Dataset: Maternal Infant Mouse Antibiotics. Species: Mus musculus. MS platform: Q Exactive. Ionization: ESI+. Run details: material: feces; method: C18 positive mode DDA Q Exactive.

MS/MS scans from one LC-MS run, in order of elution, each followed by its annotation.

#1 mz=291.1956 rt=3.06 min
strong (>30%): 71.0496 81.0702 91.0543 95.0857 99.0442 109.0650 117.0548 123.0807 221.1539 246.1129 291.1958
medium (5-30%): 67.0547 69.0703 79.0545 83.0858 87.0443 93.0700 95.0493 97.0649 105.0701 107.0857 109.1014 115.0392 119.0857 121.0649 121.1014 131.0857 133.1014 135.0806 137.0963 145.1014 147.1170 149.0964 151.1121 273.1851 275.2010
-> Fragment formulas: 99.0442 C5H7O2+, 95.0857 C7H11+, 81.0702 C6H9+, 71.0496 C4H7O+. Composition C18H27O3+; not identified further.

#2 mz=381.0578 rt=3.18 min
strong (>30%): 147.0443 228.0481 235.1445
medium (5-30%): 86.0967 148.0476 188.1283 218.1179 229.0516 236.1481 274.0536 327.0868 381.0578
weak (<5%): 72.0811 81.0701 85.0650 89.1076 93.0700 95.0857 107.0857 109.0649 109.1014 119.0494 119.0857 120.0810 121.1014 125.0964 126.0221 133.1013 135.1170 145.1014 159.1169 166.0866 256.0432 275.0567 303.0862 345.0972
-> No confident match or formula.

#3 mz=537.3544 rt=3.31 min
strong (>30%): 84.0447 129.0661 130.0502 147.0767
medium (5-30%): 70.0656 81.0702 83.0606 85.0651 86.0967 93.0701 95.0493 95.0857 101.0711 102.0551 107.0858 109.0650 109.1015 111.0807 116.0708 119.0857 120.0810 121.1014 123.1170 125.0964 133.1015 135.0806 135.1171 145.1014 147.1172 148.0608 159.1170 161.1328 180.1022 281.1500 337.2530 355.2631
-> Fragments: 147.0767 C5H11N2O3+, 130.0502 C5H8NO3+, 129.0661 C5H9N2O2+, 84.0447 C4H6NO+. Level 3: C29H48N2O7 | [M+H]+ | Gln-CA or isomer | CC(CCC(=O)NC(CCC(N)=O)C(=O)O)C1CCC2C3C(O)CC4CC(O)CCC4(C)C3CC(O)C12C Ambiguous: Gln-aMCA (CC(CCC(=O)NC(CCC(N)=O)C(=O)O)C1CCC2C3C(O)C(O)C4CC(O)CCC4(C)C3CCC12C) fits too.

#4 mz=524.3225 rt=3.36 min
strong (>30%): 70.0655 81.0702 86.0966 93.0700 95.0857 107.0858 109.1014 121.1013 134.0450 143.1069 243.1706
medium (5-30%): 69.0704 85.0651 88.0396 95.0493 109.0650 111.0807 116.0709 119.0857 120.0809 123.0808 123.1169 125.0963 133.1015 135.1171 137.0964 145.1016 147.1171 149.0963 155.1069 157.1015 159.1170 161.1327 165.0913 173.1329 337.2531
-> Assigned ions: 134.0450 C4H8NO4+, 109.1014 C8H13+. Composition C28H46NO8+; not identified further.

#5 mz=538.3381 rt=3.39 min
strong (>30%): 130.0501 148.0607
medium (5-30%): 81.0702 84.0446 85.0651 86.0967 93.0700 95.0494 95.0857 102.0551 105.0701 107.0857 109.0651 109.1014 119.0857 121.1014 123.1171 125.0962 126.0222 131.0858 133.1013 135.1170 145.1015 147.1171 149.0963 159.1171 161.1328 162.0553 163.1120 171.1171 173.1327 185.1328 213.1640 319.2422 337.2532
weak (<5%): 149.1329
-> Main product ions: 148.0607 C5H10NO4+, 130.0501 C5H8NO3+, 84.0446 C4H6NO+. C29H48NO8+; most likely C29H47NO8 as [M+H]+. No structure assigned. Likely class: Steroids and steroid derivatives.

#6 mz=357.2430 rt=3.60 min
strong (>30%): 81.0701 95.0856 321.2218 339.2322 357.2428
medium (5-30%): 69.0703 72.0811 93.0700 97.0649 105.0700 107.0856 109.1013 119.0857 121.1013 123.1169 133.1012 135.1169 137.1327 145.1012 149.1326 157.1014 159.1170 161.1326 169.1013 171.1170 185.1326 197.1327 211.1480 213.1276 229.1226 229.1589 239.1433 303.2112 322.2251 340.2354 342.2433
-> Main product ions: 339.2322 C23H31O2+, 321.2218 C23H29O+. Composition C23H33O3+; not identified further.

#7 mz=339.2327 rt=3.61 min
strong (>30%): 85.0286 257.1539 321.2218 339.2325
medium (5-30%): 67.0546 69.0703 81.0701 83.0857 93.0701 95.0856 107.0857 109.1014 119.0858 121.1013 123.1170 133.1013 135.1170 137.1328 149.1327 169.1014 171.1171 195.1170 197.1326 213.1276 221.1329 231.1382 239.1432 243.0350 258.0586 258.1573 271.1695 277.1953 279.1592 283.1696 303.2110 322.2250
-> Fragments: 257.1539 C17H21O2+, 85.0286 C4H5O2+. Composition C23H31O2+; not identified further.

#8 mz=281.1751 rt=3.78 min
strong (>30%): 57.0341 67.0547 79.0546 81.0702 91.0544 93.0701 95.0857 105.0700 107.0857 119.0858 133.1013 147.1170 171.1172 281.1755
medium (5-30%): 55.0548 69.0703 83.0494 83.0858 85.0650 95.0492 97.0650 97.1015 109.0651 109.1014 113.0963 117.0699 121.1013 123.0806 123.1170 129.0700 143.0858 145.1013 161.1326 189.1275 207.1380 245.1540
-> Assigned ions: 95.0857 C7H11+, 93.0701 C7H9+, 91.0544 C7H7+, 81.0702 C6H9+, 79.0546 C6H7+, 67.0547 C5H7+. Composition C16H25O4+; not identified further.

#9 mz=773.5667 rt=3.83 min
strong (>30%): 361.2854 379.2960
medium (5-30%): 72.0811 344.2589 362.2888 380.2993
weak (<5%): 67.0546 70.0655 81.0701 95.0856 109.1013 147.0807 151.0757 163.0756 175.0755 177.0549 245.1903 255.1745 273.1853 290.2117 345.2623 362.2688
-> No annotation.

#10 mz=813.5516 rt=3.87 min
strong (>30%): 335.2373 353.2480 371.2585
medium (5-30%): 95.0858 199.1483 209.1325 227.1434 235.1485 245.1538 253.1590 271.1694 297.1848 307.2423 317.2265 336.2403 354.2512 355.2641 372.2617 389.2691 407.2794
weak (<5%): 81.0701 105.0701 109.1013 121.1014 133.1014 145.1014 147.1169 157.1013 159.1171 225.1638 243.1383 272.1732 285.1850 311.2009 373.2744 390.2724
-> Fragment formulas: 371.2585 C24H35O3+, 353.2480 C24H33O2+, 335.2373 C24H31O+. Composition C48H77O10+; not identified further. Likely class: Steroids and steroid derivatives.
Possible structures for C24H38O5 [2M+H]+ (probability): 3-alpha-7-beta-12-keto, CC(CCC(=O)O)C1CCC2C3C(O)CC4CC(O)CCC4(C)C3CC(=O)C12C: 0.30; other: 0.70

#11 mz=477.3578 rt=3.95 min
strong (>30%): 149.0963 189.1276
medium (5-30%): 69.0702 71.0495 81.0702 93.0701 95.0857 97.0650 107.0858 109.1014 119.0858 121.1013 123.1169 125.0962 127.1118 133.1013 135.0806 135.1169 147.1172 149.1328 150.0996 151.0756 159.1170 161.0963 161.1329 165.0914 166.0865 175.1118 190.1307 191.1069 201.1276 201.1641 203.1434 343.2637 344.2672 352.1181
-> Fragments: 189.1276 C13H17O+, 175.1118 C12H15O+, 149.0963 C10H13O+. C29H49O5+; most likely C29H48O5 as [M+H]+. No structure assigned.

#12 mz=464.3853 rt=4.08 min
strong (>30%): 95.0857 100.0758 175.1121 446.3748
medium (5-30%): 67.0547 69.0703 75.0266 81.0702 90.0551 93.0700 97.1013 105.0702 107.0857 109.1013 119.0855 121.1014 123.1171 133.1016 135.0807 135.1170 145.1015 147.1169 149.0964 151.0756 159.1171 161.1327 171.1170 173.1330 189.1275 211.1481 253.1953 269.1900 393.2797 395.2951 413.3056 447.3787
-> Peaks explained: 446.3748 C27H48N3O2+, 175.1121 C12H15O+, 100.0758 C5H10NO+. Best formula C27H49N3O3 as [M+H]+; not identified further.

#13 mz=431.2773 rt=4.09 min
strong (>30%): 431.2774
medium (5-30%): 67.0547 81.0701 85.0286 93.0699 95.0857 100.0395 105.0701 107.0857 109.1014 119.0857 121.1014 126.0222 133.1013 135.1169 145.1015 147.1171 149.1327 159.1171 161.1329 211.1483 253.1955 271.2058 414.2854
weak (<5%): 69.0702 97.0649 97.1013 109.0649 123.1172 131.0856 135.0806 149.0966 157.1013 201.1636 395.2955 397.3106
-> Peaks explained: 95.0857 C7H11+, 81.0701 C6H9+. C24H40NaO5+; most likely C24H40O5 as [M+Na]+. No structure assigned.

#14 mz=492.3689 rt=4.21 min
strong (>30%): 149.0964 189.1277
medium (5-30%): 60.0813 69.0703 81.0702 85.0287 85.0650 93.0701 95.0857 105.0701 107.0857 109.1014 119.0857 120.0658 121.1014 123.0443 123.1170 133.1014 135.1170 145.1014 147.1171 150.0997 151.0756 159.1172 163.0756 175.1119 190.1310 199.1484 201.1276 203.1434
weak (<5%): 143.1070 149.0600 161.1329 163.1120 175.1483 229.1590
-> Main product ions: 203.1434 C14H19O+, 189.1277 C13H17O+, 149.0964 C10H13O+, 147.1171 C11H15+, 133.1014 C10H13+, 85.0287 C4H5O2+. Ion formula probably C29H50NO5+.

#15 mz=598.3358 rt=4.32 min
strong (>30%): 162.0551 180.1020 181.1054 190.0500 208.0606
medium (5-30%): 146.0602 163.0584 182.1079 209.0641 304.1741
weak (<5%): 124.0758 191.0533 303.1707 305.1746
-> Unknown.

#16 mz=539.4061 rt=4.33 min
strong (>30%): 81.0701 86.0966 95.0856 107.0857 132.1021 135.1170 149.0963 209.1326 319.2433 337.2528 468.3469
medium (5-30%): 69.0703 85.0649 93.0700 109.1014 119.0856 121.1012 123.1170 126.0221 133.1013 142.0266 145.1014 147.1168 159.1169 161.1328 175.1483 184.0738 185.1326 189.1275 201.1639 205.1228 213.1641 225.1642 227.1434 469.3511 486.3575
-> Peaks explained: 468.3469 C30H46NO3+, 149.0963 C10H13O+, 132.1021 C6H14NO2+, 107.0857 C8H11+, 95.0856 C7H11+, 86.0966 C5H12N+. C30H55N2O6+; most likely C30H51NO6 as [M+NH4]+. No structure assigned. Likely class: Steroids and steroid derivatives.

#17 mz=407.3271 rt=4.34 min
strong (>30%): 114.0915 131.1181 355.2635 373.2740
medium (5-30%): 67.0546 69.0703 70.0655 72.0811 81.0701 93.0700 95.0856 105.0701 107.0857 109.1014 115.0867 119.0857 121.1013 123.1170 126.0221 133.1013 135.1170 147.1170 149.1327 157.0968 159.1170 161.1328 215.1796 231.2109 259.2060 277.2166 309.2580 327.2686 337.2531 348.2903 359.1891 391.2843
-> Main product ions: 131.1181 C6H15N2O+, 114.0915 C6H12NO+, 81.0701 C6H9+. Composition C24H43N2O3+; not identified further.

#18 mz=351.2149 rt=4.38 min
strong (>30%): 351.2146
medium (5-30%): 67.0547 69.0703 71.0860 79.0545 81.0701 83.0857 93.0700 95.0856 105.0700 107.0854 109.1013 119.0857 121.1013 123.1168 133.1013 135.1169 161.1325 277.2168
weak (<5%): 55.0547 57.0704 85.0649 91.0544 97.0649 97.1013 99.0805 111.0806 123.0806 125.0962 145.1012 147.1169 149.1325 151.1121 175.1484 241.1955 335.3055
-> Composition C18H32NaO5+; not identified further. Another ion of the same compound would help confirm this.
